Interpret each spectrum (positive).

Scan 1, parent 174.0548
128.049 / 100 <C9H6N+ (CH2O2 lost)>; 129.051 / 12;
146.060 / 43 <C9H8NO+ (CO lost)>; 147.063 / 4
ID: The ion is C10H8NO2+. Eluted at 89 s.
Chance of each structure for C10H9NO3 [M+H-H2O]+: (2-oxo-2,3-dihydro-1H-indol-3-yl)acetic acid, O=C(O)CC1C(O)=Nc2ccccc21: 30% | other: 70%

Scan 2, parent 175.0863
103.053 / 11 <C8H7+ (C2H4N2O lost)>; 117.057 / 2;
130.065 / 100 <C9H8N+ (CH3NO lost)>; 131.069 / 11
ID: Likely formula C10H10N2O ([M+H]+, ion C10H11N2O+). Eluted at 157 s.
Chance of each structure for C10H10N2O [M+H]+: indole-3-acetamide, NC(=O)Cc1c[nH]c2ccccc12: 32% | N-(1H-indol-3-ylmethyl)formamide, O=CNCc1c[nH]c2ccccc12: 7% | other: 61%

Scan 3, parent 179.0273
91.054 / 12 <C7H7+ (CN2OS lost)>; 92.048 / 8;
104.049 / 33 <C7H6N+ (CHNOS lost)>; 105.050 / 7;
119.059 / 8; 120.046 / 9;
122.007 / 12; 124.021 / 10 <C6H6NS+ (C2HNO lost)>;
131.059 / 17; 135.012 / 8;
136.009 / 14 <C6H4N2S+•>; 147.058 / 16;
149.016 / 28 <C7H5N2S+ (CH2O lost)>; 151.033 / 100 <C7H7N2S+ (CO lost)>;
152.035 / 6; 153.025 / 7;
163.033 / 21; 179.027 / 20 <C8H7N2OS+ precursor>
ID: The ion is C8H7N2OS+. Another ion of the same compound would help confirm this. Eluted at 159 s.

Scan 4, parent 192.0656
91.054 / 6 <C7H7+ (C3H3NO3 lost)>; 103.052 / 3;
104.048 / 6; 107.049 / 3;
117.055 / 3; 118.065 / 5 <C8H8N+ (C2H2O3 lost)>;
128.049 / 91 <C9H6N+ (CH2O2 + H2O lost)>; 129.053 / 10;
130.065 / 5; 131.062 / 2;
132.044 / 15 <C8H6NO+ (C2H4O2 lost)>; 133.050 / 6;
135.044 / 5; 146.060 / 100 <C9H8NO+ (CH2O2 lost)>;
147.062 / 7; 150.090 / 3;
181.072 / 3
ID: C10H9NO3, seen as [M+H]+. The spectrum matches (2-oxo-2,3-dihydro-1H-indol-3-yl)acetic acid, O=C(O)CC1C(O)=Nc2ccccc21 (MSI level 2). Alternative with the same formula: 2-oxo-1,2,3,4-tetrahydroquinoline-4-carboxylic acid (O=C1CC(C(=O)O)c2ccccc2N1). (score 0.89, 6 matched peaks). Eluted at 162 s.

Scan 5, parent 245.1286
70.065 / 17 <C4H8N+ (C10H9NO2 lost)>; 98.059 / 28 <C5H8NO+ (C9H9NO lost)>;
103.054 / 12 <C8H7+ (C6H10N2O2 lost)>; 118.064 / 8 <C8H8N+ (C6H9NO2 lost)>;
120.080 / 91 <C8H10N+ (C6H7NO2 lost)>; 130.065 / 7 <C9H8N+ (C5H9NO2 lost)>;
132.080 / 13 <C9H10N+ (C5H7NO2 lost)>; 142.066 / 6;
144.080 / 7 <C10H10N+ (C4H7NO2 lost)>; 146.059 / 20 <C9H8NO+ (C5H9NO lost)>;
153.065 / 11 <C7H9N2O2+ (C7H8 lost)>; 154.073 / 100 <C7H10N2O2+•>;
159.092 / 27 <C10H11N2+ (C4H6O2 lost)>; 170.060 / 8 <C11H8NO+ (C3H9NO lost)>;
172.112 / 14 <C12H14N+ (C2H3NO2 lost)>; 188.071 / 13 <C11H10NO2+ (C3H7N lost)>;
217.132 / 9 <C13H17N2O+ (CO lost)>; 245.127 / 8 <C14H17N2O2+ precursor>
ID: The ion is C14H17N2O2+. Class: Carboxylic acids and derivatives. Eluted at 197 s.

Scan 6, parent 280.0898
69.069 / 7; 106.066 / 7;
107.052 / 5; 117.057 / 89 <C8H7N+•>;
118.058 / 7; 136.020 / 6 <C7H6NS+ (C9H8N2 lost)>;
148.021 / 10 <C8H6NS+ (C8H8N2 lost)>; 163.032 / 100 <C8H7N2S+ (C8H7N lost)>;
164.040 / 42 <C8H8N2S+•>; 165.041 / 7;
247.109 / 9; 260.115 / 14;
280.090 / 40 <C16H14N3S+ precursor>
ID: Likely formula C16H13N3S ([M+H]+, ion C16H14N3S+). Class: Thioethers. Eluted at 252 s.

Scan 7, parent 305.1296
109.065 / 2; 130.065 / 100 <C9H8N+ (C10H9NO2 lost)>;
131.067 / 11; 142.065 / 15 <C10H8N+ (C9H9NO2 lost)>;
143.072 / 3; 160.076 / 28 <C10H10NO+ (C9H7NO lost)>;
161.078 / 7; 188.070 / 21 <C11H10NO2+ (C8H7N lost)>;
189.072 / 5
ID: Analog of Fusarindole B (OCC(O)C(c1c[nH]c2ccccc12)c1c[nH]c2ccccc12); mass difference -2.0157, -H2. Formula C19H16N2O2, [M+H]+. The formula is firmer than the structure. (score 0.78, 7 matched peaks). Eluted at 303 s.

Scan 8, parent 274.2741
88.076 / 10 <C4H10NO+ (C12H26O lost)>; 106.086 / 8 <C4H12NO2+ (C12H24 lost)>;
124.085 / 4; 156.889 / 7;
208.884 / 6; 230.245 / 5;
254.251 / 9; 256.264 / 15 <C16H34NO+ (H2O lost)>;
274.275 / 100 <C16H36NO2+ precursor>
ID: The ion is C16H36NO2+. Eluted at 734 s.
Chance of each structure: Palmitic acid, CCCCCCCCCCCCCCCC(=O)O as [M+NH4]+: 22% | Lauryldiethanolamine, CCCCCCCCCCCCN(CCO)CCO as [M+H]+: 12% | other: 66%

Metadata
Species: Ceratotherium simum simum
Mass spectrometer: maXis
Preparation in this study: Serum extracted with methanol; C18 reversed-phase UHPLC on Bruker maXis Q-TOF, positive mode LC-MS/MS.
Material: serum
Treatment: digested
Extract: methanol
Study: SD Zoo - Rhino serum - 2020
Tags: Rhino, serum metabolome
